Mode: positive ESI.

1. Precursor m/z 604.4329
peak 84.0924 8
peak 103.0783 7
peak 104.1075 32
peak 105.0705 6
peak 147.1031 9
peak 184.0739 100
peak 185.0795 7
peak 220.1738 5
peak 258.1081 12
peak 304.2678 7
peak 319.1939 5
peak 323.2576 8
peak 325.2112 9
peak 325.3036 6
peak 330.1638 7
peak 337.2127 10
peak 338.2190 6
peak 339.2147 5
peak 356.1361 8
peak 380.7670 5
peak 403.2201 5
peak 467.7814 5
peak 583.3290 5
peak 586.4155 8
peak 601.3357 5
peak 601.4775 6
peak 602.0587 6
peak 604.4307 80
lysophosphatidylcholine; LPC 24:2; C32H62NO7P; [M+H]+. Elutes at 10.4 min.
Peaks:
  604.4307 C32H63NO7P+ (precursor)
  319.1939 C19H27O4+
  184.0739 C5H15NO4P+
  147.1031 C7H15O3+
  105.0705 C8H9+
  104.1075 C5H14NO+

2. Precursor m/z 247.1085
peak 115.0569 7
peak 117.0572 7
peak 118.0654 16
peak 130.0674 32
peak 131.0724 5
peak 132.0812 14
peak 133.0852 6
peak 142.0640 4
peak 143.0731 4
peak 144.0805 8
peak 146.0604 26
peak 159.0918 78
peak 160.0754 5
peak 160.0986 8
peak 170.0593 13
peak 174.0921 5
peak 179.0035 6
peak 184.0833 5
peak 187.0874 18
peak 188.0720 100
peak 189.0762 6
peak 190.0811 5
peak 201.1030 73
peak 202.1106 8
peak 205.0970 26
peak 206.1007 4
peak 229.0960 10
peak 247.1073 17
The ion is C13H15N2O3+. Another ion of the same compound would help confirm this. Confidence 0.93. Elutes at 4.3 min.
Peaks:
  247.1073 C13H15N2O3+ (precursor)
  201.1030 C12H13N2O+ loss of CH2O2
  188.0720 C11H10NO2+ loss of C2H5NO
  187.0874 C11H11N2O+ loss of C2H4O2
  174.0921 C11H12NO+ loss of C2H3NO2
  159.0918 C10H11N2+ loss of C3H4O3
  146.0604 C9H8NO+
  132.0812 C9H10N+
  118.0654 C8H8N+

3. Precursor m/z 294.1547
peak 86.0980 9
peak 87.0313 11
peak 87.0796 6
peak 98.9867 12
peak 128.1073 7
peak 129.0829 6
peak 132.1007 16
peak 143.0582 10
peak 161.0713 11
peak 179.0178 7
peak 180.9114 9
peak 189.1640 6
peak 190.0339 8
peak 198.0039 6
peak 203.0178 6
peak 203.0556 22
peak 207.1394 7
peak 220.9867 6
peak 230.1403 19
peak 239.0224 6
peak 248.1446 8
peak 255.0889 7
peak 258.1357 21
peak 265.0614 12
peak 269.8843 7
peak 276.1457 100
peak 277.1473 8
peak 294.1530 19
The ion is C12H24NO7+. Confidence 0.96. Elutes at 0.7 min.
Peaks:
  276.1457 C12H22NO6+ loss of H2O
  258.1357 C12H20NO5+ loss of 2 H2O
  230.1403 C11H20NO4+ loss of CH2O2 + H2O
  128.1073 C7H14NO+
  86.0980 C5H12N+

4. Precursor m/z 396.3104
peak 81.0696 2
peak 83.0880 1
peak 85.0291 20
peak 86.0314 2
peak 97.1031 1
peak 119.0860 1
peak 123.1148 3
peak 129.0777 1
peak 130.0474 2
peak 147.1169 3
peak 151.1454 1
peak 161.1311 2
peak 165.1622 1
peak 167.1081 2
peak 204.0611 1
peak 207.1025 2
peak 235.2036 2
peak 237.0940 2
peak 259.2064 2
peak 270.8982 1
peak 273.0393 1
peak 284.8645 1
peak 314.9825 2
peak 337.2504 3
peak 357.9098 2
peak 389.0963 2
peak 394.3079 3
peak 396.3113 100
The ion is C23H42NO4+. Likely class: Fatty Acyls. Confidence 0.93. Elutes at 7.8 min.
Peaks:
  396.3113 C23H42NO4+ (precursor)
  207.1025 C12H15O3+
  167.1081 C10H15O2+
  147.1169 C11H15+
  119.0860 C9H11+
  85.0291 C4H5O2+
  81.0696 C6H9+

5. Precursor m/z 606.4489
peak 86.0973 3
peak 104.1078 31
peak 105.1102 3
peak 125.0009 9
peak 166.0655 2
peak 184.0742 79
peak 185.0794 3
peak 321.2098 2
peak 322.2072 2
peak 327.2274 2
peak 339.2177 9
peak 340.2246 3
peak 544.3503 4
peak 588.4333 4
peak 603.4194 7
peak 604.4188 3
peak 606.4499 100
LPC 24:1, C32H64NO7P, [M+H]+; lysophosphatidylcholine by its class-specific fragments. Elutes at 11.0 min.
Peaks:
  606.4499 C32H65NO7P+ (precursor)
  184.0742 C5H15NO4P+
  125.0009 C2H6O4P+
  104.1078 C5H14NO+

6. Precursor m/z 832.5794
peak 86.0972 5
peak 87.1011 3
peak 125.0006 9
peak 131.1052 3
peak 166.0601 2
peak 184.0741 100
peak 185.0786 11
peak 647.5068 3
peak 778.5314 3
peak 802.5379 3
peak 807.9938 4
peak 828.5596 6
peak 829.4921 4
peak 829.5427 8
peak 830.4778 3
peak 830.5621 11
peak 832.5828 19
The ion is C46H84NNaO8P+. Likely class: Glycerophospholipids. Another ion of the same compound would help confirm this. Confidence 0.93. Elutes at 10.6 min.
Peaks:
  832.5828 C46H84NNaO8P+ (precursor)
  86.0972 C5H12N+

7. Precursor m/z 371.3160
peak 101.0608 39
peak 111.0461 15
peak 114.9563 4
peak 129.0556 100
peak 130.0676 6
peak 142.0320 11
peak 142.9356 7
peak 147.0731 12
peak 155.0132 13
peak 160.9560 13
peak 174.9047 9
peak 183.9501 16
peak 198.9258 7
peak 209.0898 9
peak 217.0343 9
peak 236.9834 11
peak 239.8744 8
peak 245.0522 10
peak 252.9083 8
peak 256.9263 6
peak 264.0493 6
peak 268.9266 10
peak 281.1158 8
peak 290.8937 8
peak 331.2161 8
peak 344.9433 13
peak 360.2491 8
The ion is C22H43O4+. Confidence 0.92. Elutes at 1.8 min.
Peaks:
  129.0556 C6H9O3+
  101.0608 C5H9O2+

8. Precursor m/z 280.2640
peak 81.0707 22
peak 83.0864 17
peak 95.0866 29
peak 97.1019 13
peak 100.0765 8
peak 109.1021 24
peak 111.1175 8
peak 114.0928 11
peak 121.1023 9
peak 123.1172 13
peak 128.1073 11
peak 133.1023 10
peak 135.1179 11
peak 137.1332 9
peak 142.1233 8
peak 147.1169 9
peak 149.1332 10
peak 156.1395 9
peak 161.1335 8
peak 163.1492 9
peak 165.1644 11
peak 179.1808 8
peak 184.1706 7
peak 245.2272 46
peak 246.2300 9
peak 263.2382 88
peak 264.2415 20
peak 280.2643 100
The ion is C18H34NO+. Confidence 1.00. Elutes at 9.6 min.
Peaks:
  280.2643 C18H34NO+ (precursor)
  263.2382 C18H31O+ loss of NH3
  245.2272 C18H29+ loss of H2O + NH3
  184.1706 C11H22NO+ loss of C7H12
  179.1808 C13H23+
  165.1644 C12H21+
  163.1492 C12H19+
  156.1395 C9H18NO+
  149.1332 C11H17+
  147.1169 C11H15+
  142.1233 C8H16NO+
  137.1332 C10H17+
  135.1179 C10H15+
  133.1023 C10H13+
  128.1073 C7H14NO+
  123.1172 C9H15+
  121.1023 C9H13+
  114.0928 C6H12NO+
  111.1175 C8H15+
  109.1021 C8H13+
  100.0765 C5H10NO+
  97.1019 C7H13+
  95.0866 C7H11+
  83.0864 C6H11+
  81.0707 C6H9+

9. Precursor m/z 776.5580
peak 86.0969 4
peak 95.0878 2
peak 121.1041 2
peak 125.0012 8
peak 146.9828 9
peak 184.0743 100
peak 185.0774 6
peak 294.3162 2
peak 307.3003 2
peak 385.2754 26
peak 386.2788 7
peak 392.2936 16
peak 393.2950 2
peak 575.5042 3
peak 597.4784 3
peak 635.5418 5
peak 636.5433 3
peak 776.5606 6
The ion is C45H79NO7P+. Likely class: Glycerophospholipids. Confidence 1.00. Elutes at 13.2 min.
Peaks:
  776.5606 C45H79NO7P+ (precursor)
  392.2936 C20H43NO4P+
  184.0743 C5H15NO4P+
  125.0012 C2H6O4P+

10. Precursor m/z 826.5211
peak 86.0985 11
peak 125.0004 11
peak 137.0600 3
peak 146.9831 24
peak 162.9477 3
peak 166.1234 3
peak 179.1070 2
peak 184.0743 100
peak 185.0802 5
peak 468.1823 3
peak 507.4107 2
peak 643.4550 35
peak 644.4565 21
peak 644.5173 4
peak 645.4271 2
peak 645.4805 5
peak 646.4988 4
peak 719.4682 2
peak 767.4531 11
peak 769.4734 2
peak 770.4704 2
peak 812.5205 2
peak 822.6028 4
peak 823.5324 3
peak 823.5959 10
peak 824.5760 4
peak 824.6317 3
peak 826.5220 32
The ion is C42H78NNaO11P+. Likely class: Glycerophospholipids. Confidence 0.93. Elutes at 11.0 min.
Peaks:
  826.5220 C42H78NNaO11P+ (precursor)
  767.4531 C39H69NaO11P+ loss of C3H9N
  643.4550 C39H64O5P+
  146.9831 C2H5NaO4P+

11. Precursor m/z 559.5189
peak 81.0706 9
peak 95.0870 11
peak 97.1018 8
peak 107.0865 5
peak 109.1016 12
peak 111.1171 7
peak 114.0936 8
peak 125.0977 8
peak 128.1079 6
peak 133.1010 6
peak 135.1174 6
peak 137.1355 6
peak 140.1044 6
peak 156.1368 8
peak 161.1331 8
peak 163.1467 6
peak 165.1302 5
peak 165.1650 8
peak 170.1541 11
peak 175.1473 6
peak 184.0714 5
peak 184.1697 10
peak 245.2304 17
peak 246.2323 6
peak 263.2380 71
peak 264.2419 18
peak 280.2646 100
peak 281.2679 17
The ion is C36H67N2O2+. Confidence 0.97. Elutes at 9.7 min.
Peaks:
  280.2646 C18H34NO+
  263.2380 C18H31O+
  170.1541 C10H20NO+
  165.1650 C12H21+
  161.1331 C12H17+
  135.1174 C10H15+
  133.1010 C10H13+
  128.1079 C7H14NO+
  125.0977 C8H13O+
  111.1171 C8H15+
  109.1016 C8H13+
  107.0865 C8H11+
  97.1018 C7H13+
  95.0870 C7H11+
  81.0706 C6H9+

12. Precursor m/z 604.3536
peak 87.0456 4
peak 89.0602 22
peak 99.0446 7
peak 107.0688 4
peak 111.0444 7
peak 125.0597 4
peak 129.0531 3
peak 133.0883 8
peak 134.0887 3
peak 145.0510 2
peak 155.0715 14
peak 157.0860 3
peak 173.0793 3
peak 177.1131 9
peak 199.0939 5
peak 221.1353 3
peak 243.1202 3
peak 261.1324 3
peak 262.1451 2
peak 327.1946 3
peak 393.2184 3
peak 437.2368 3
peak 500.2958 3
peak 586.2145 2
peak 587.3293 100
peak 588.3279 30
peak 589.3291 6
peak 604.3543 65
The ion is C26H54NO14+. Confidence 0.96. Elutes at 4.2 min.
Peaks:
  604.3543 C26H54NO14+ (precursor)
  588.3279 C25H50NO14+ loss of CH4
  587.3293 C26H51O14+ loss of NH3
  177.1131 C8H17O4+
  155.0715 C8H11O3+
  111.0444 C6H7O2+
  99.0446 C5H7O2+
  89.0602 C4H9O2+
  87.0456 C4H7O2+

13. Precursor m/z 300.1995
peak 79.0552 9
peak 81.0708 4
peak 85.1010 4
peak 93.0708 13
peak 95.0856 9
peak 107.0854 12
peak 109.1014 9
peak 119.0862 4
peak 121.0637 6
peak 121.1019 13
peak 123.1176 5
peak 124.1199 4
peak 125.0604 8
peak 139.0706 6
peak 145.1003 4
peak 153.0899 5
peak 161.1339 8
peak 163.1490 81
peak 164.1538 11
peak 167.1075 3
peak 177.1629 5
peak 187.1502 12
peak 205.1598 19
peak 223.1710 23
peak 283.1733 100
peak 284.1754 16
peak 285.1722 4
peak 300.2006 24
Best ion formula, uncertain: C16H30NO2S+. Confidence 0.78. Elutes at 6.6 min.
Peaks:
  300.2006 C16H30NO2S+ (precursor)
  283.1733 C16H27O2S+ loss of NH3
  223.1710 C14H23O2+ loss of C2H7NS
  205.1598 C14H21O+ loss of C2H9NOS
  187.1502 C14H19+
  163.1490 C12H19+
  161.1339 C12H17+
  125.0604 C7H9O2+
  123.1176 C9H15+
  121.1019 C9H13+
  109.1014 C8H13+
  107.0854 C8H11+
  95.0856 C7H11+
  93.0708 C7H9+
  81.0708 C6H9+
  79.0552 C6H7+

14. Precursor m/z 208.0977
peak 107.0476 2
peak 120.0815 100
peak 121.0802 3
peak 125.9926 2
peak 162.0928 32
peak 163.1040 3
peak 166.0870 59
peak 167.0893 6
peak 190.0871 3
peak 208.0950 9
[M+H]+ of N-acetylphenylalanine (C11H13NO3); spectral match. CC(=O)NC(Cc1ccccc1)C(=O)O. Belongs to Organic acids and derivatives > Carboxylic acids and derivatives. Elutes at 4.0 min.
Peaks:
  190.0871 C11H12NO2+ loss of H2O
  166.0870 C9H12NO2+ loss of C2H2O
  162.0928 C10H12NO+ loss of CH2O2
  120.0815 C8H10N+ phenylalanine immonium

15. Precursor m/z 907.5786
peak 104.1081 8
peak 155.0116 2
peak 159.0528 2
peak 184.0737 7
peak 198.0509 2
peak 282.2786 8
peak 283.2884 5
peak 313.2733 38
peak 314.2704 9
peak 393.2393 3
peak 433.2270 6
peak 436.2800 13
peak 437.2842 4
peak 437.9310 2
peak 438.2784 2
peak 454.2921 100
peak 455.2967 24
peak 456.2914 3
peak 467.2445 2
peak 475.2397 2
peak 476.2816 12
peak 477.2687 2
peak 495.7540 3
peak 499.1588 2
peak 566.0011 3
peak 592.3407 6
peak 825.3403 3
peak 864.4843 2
The ion is C42H89N2O14P2+. Likely class: Glycerophospholipids. Confidence 1.00. Elutes at 8.3 min.
Peaks:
  592.3407 C25H56NO10P2+
  314.2704 C18H36NO3+
  184.0737 C5H15NO4P+
  104.1081 C5H14NO+

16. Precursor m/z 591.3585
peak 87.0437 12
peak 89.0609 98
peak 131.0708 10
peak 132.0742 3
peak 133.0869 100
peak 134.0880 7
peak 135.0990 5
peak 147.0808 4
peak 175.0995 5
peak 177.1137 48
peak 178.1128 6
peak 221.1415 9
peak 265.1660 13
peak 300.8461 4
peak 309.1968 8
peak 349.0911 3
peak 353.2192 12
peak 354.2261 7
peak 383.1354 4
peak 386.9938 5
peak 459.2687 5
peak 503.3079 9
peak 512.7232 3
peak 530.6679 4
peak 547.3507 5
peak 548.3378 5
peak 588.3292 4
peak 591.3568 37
Tentative: HO-PEG13-OH (C26H54O14, [M+H]+), OCCOCCOCCOCCOCCOCCOCCOCCOCCOCCOCCOCCOCCO, or a close isomer. Elutes at 4.4 min.
Peaks:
  591.3568 C26H55O14+ (precursor)
  265.1660 C12H25O6+
  177.1137 C8H17O4+
  133.0869 C6H13O3+
  131.0708 C6H11O3+
  89.0609 C4H9O2+
  87.0437 C4H7O2+

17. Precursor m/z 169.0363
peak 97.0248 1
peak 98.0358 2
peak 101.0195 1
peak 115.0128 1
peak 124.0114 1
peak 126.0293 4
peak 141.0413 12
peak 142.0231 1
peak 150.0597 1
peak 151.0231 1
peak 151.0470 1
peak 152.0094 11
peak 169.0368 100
Putatively Uric acid (C5H4N4O3, [M+H]+): O=c1[nH]c(=O)c2[nH]c(=O)[nH]c2[nH]1. (Imidazopyrimidines). Elutes at 0.4 min.
Peaks:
  169.0368 C5H5N4O3+ (precursor)
  141.0413 C4H5N4O2+ loss of CO
  98.0358 C3H4N3O+ loss of C2HNO2

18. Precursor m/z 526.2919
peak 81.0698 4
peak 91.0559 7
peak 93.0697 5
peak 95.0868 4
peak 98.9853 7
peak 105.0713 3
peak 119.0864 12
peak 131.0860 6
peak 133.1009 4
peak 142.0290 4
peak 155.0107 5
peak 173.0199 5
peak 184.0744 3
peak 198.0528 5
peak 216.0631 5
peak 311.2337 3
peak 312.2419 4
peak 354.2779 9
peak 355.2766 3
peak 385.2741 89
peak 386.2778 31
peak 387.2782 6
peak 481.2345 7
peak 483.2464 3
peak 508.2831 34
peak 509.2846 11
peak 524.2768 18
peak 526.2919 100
lysophosphatidylethanolamine; LPE 22:6; C27H44NO7P; [M+H]+. Elutes at 8.1 min.
Peaks:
  526.2919 C27H45NO7P+ (precursor)
  508.2831 C27H43NO6P+ loss of H2O
  155.0107 C3H8O5P+
  131.0860 C10H11+
  119.0864 C9H11+
  98.9853 H4O4P+
  95.0868 C7H11+
  93.0697 C7H9+
  81.0698 C6H9+

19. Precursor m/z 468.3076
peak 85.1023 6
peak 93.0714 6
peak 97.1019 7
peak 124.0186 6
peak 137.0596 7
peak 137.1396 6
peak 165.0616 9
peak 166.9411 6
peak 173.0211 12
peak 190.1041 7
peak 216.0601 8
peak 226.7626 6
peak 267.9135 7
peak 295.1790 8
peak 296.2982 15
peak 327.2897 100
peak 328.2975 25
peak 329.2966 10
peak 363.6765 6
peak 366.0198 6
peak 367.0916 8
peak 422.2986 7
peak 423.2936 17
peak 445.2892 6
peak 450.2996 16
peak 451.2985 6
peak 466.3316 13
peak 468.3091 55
Level 3: LPE 17:0 | C22H46NO7P | [M+H]+. Elutes at 8.7 min.
Peaks:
  468.3091 C22H47NO7P+ (precursor)
  450.2996 C22H45NO6P+ loss of H2O
  173.0211 C3H10O6P+
  97.1019 C7H13+
  93.0714 C7H9+
  85.1023 C6H13+

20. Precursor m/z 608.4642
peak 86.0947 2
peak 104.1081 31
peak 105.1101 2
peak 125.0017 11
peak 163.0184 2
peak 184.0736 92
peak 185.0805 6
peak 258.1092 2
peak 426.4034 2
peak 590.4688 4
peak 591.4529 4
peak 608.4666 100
lysophosphatidylcholine; LPC 24:0; C32H66NO7P; [M+H]+. Elutes at 12.0 min.
Peaks:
  608.4666 C32H67NO7P+ (precursor)
  184.0736 C5H15NO4P+
  104.1081 C5H14NO+

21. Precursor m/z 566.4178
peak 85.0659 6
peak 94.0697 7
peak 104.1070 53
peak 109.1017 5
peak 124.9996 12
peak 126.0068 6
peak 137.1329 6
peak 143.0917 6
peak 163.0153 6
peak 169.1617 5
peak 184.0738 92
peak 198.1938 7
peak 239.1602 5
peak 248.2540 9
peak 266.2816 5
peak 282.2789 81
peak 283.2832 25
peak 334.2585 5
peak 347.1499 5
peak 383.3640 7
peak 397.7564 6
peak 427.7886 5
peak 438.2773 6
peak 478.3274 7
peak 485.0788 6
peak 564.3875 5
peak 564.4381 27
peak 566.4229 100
Fragments are those of a lysophosphatidylcholine. Mass fits LPC 21:0, C29H60NO7P, as [M+H]+. Elutes at 10.5 min.
Peaks:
  566.4229 C29H61NO7P+ (precursor)
  184.0738 C5H15NO4P+
  137.1329 C10H17+
  109.1017 C8H13+
  104.1070 C5H14NO+
  85.0659 C5H9O+

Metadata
Sample origin: Mus musculus
Mass spectrometer: maXis 4G
Preparation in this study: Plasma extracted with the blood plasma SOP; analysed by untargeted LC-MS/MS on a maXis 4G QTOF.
This injection: group: germ-free mouse
Title: Nobel twin study blood plasma
Tags: blood, serum, twins, NAFLD, Cirrhosis
